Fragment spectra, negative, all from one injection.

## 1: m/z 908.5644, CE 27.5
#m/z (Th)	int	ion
455.6922	6
175.0889	6
112.9871	100	C2H2NaO4-
91.9776	26
91.9714	9
65.8953	6
Identity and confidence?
Composition C47H84NNaO12P-; not identified further. This ion alone may not settle the call. Retention time: 9.9 min.

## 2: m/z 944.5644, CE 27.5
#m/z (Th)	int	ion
861.1306	6
828.7346	7
530.5783	7
509.4310	10
509.2678	6
330.8650	6
317.3065	6	C19H41O3-
169.9280	6
112.9870	100	C2H2NaO4-
96.0856	5
91.9753	80
68.0229	5
Annotation?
Composition C50H84NNaO12P-; not identified further. This ion alone may not settle the call. Retention time: 8.5 min.

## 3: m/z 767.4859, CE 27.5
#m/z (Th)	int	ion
481.3136	7	C27H46O5P-
480.3106	5
304.2365	81
303.2332	100	C20H31O2-
260.2467	7
259.2426	11	C19H31-
256.2368	36
255.2334	63	C16H31O2-
224.0695	6
168.0446	9
91.9760	5
What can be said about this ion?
Composition C42H72O10P-; not identified further. Likely class: Glycerophospholipids. Retention time: 8.9 min.

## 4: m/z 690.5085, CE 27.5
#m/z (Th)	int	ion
687.1584	8
624.6407	8
616.9694	7
278.1256	8
255.9834	7
255.2333	100	C16H31O2-
227.2020	68	C14H27O2-
168.0439	14	C4H11NO4P-
91.9776	12
50.0800	6
What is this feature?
Composition C37H73NO8P-; not identified further. Likely class: Glycerophospholipids. Retention time: 8.6 min.

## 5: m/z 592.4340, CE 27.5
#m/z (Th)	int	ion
592.4383	10	C31H63NO7P- precursor
367.3585	100	C24H47O2-
330.0516	4
224.0703	8	C7H15NO5P-
91.9776	7
91.9727	6
Identity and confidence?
Composition C31H63NO7P-; not identified further. This ion alone may not settle the call. Retention time: 7.4 min.

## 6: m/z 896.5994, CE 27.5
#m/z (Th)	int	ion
536.7075	11
329.2469	9
226.8203	7
170.9673	8
112.9871	93
93.9753	6
91.9751	100
89.0251	100	C3H5O3-
76.9610	7
Annotation?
Composition C49H87NO11P-; not identified further. This ion alone may not settle the call. Retention time: 9.6 min.

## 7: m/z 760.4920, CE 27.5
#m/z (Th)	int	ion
717.9279	34
327.2345	65	C22H31O2-
283.2429	59	C21H31-
275.9957	29
253.2185	100	C16H29O2-
146.0090	24	C4H4NO5-
91.9781	66
91.9721	62
86.0579	22
57.9860	21
Identity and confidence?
Lipid PE 38:7 (C43H72NO8P, [M-H]-); chains and positions are not fixed. Retention time: 7.4 min.

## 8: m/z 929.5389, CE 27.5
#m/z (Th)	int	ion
861.5500	100
804.3905	4
599.3224	6
581.3114	15
419.2568	19
297.0386	5
283.2648	35	C18H35O2-
279.2329	36
259.0227	4
241.0118	29
223.0025	10
152.9967	7
91.9756	15
90.9237	4
78.9594	5	O3P-
What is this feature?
Lipid PI 36:2 (C45H83O13P, [M-H+HCOONa]-); chains and positions are not fixed. This ion alone may not settle the call. Retention time: 9.9 min.

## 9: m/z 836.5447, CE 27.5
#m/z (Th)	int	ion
517.8546	17
484.4828	20
466.2931	21	C22H45NO7P-
387.1169	17
327.2325	95
312.8091	17
283.2431	39	C21H31-
241.2178	100	C15H29O2-
91.9789	45
91.9726	81
Which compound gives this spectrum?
Composition C46H79NO10P-; not identified further. Likely class: Glycerophospholipids. Retention time: 7.7 min.

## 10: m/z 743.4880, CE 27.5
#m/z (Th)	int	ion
280.2366	77
279.2332	100	C18H31O2-
256.2369	22
255.2334	36	C16H31O2-
168.0442	6
Which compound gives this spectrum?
Composition C40H72O10P-; not identified further. Likely class: Glycerophospholipids. Retention time: 9.3 min.

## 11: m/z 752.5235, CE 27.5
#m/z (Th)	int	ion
690.8256	14
415.0973	12
349.2472	12
303.2329	100	C20H31O2-
278.9845	13
278.9534	12
274.1172	12
241.2190	51	C15H29O2-
224.0715	12
113.1228	10
91.9750	41
80.9085	9
77.9444	10
What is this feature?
Composition C42H75NO8P-; not identified further. Likely class: Glycerophospholipids. Retention time: 8.1 min.
Ranked candidates for C42H76NO8P [M-H]-: CCC=CCC=CCC=CCC=CCCCCCCC(=O)OC(COC(=O)CCCCCCCCCCCCCC)COP(=O)(O)OCCN(C)C, p=6%; CCCCCC=CCC=CCC=CCC=CCCCC(=O)OCC(COP(=O)(O)OCCN(C)C)OC(=O)CCCCCCCCCCCCCC, p=4%; not listed, p=90%

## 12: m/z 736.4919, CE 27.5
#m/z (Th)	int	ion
565.4169	6
450.2672	6	C21H41NO7P-
303.2330	100	C20H31O2-
259.2430	11	C19H31-
253.2173	55	C16H29O2-
224.7540	5
197.0939	4
145.0891	5
140.0132	6	C2H7NO4P-
99.0580	4
91.9768	40
91.9706	9
What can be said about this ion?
Lipid: PE 16:1_20:4 (C41H72NO8P, [M-H]-). Chain lengths come from the fragments; sn-positions and double-bond positions are open. Retention time: 7.8 min.

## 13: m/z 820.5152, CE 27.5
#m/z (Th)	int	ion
820.5147	4	C45H75NO10P- precursor
795.3645	6
510.2831	9	C23H45NO9P-
327.2328	70
283.2436	42	C21H31-
255.2334	100	C16H31O2-
254.0469	5	C14H8NO4-
229.1973	6	C17H25-
198.0194	5
91.9751	13
Which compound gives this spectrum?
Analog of PE 38:6; mass difference +58.0055, +C2H2O2. Ion C45H75NO10P-, neutral C45H76NO10P. The formula is firmer than the structure. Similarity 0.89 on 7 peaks. Retention time: 8.2 min.

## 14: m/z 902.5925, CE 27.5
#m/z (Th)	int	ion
842.5809	6
569.3879	6
548.6724	5
348.2037	5	C16H30NO7-
331.2645	60	C22H35O2-
303.2335	100	C20H31O2-
259.2420	7	C19H31-
236.2135	5
108.0484	4
91.9750	18
What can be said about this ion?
Level 3: PC 20:4_22:4 | C50H84NO8P | [M+HCOO]-. Retention time: 8.6 min.

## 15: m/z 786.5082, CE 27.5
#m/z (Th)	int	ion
632.5067	11
509.4857	15
303.2323	79	C20H31O2-
196.0399	11
91.9796	27
91.9733	100
66.0167	8
61.9036	9
Annotation?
Level 3: PE 20:4_20:4 | C45H74NO8P | [M-H]-. Chain lengths come from the fragments; sn-positions and double-bond positions are open. Retention time: 7.8 min.

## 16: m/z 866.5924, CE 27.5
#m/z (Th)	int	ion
506.3294	8	C25H49NO7P-
303.2333	100	C20H31O2-
281.2491	49	C18H33O2-
259.2441	6	C19H31-
168.0451	5	C11H6NO-
91.9745	15
Best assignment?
[M+CH3COO]- of PC 18:1_20:4, C46H82NO8P (rule-based lipid annotation). Retention time: 8.9 min.

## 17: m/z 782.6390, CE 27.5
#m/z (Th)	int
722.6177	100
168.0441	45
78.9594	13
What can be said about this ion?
Unassigned. Retention time: 8.7 min.

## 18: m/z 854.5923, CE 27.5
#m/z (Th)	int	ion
794.5937	8
330.2520	6
329.2485	5	C22H33O2-
307.2633	7	C20H35O2-
305.2487	100	C20H33O2-
303.2327	6	C20H31O2-
281.2486	40	C18H33O2-
279.2333	24	C18H31O2-
168.0437	7	C4H11NO4P-
Which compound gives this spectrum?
Ion C47H85NO10P-, likely [M+HCOO]- of C46H84NO8P; structure open. Retention time: 9.9 min.

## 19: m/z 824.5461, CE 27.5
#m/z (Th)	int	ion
764.5802	43
492.9554	20
303.2321	100	C20H31O2-
301.2202	18	C20H29O2-
279.2329	18	C18H31O2-
264.0388	16
253.2194	35	C16H29O2-
199.9816	20
168.0443	40	C4H11NO4P-
102.8843	14
91.9787	21
91.9734	49
Identity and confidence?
Composition C45H79NO10P-; not identified further. Likely class: Glycerophospholipids. Retention time: 8.1 min.

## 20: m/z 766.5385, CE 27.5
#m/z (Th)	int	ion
524.4666	10	C32H62NO4-
303.2336	42	C20H31O2-
284.7603	10
281.2487	30	C18H33O2-
279.2329	100	C18H31O2-
277.2173	81	C18H29O2-
168.0444	11	C4H11NO4P-
91.9745	81
76.0267	9
54.9478	8
Identity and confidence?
Lipid PE 38:4 (C43H78NO8P, [M-H]-); chains and positions are not fixed. Retention time: 8.4 min.

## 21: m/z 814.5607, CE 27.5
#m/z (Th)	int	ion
279.2332	100	C18H31O2-
277.2177	4	C18H29O2-
267.2329	36	C17H31O2-
91.9787	7
91.9721	8
Which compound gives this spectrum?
phosphatidylcholine; PC 17:1_18:2; C43H80NO8P; [M+HCOO]-. Retention time: 8.4 min.

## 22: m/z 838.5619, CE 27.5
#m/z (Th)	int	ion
778.5392	5	C44H77NO8P- (loss of C2H4O2)
492.3139	5	C24H47NO7P-
303.2330	100	C20H31O2-
267.2333	39	C17H31O2-
259.2431	7	C19H31-
91.9755	11
Identity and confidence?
Lipid: PC 17:1_20:4 (C45H80NO8P, [M+HCOO]-). Retention time: 8.2 min.

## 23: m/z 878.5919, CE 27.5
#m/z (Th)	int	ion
818.5633	4
532.3419	6	C27H51NO7P-
307.2644	43	C20H35O2-
303.2331	100	C20H31O2-
259.2431	8	C19H31-
168.0442	5	C4H11NO4P-
Which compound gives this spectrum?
Ion C49H85NO10P-, likely [M+HCOO]- of C48H84NO8P; structure open. Retention time: 9.3 min.

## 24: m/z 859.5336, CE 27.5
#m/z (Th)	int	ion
859.5377	47	C45H80O13P- precursor
526.8000	28
305.2480	100	C20H33O2-
283.2659	24	C18H35O2-
277.2177	27	C18H29O2-
255.2331	58	C16H31O2-
241.0126	38	C6H10O8P-
224.9430	20
91.9742	94
Annotation?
Level 3: PI 36:3 | C45H81O13P | [M-H]-. Retention time: 9.2 min.

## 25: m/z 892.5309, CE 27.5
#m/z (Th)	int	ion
550.2253	4
325.1026	4
112.9869	100	C2H2NaO4-
91.9764	18
Which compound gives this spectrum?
Composition C46H80NNaO12P-; not identified further. This ion alone may not settle the call. Retention time: 7.4 min.

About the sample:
Organism: Mus musculus
Acquired on: Thermo Q Exactive Orbitrap
Study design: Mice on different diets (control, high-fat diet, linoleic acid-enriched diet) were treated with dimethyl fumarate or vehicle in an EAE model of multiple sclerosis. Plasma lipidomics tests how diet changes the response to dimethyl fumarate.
Material: blood plasma
Treatment: dimethyl fumarate
Medium: high-fat diet
Sample metadata: diet: HFD; chromatography: Reversed phase; Thermo Acclaim C30 (150 x 2.1mm,3um)
Study: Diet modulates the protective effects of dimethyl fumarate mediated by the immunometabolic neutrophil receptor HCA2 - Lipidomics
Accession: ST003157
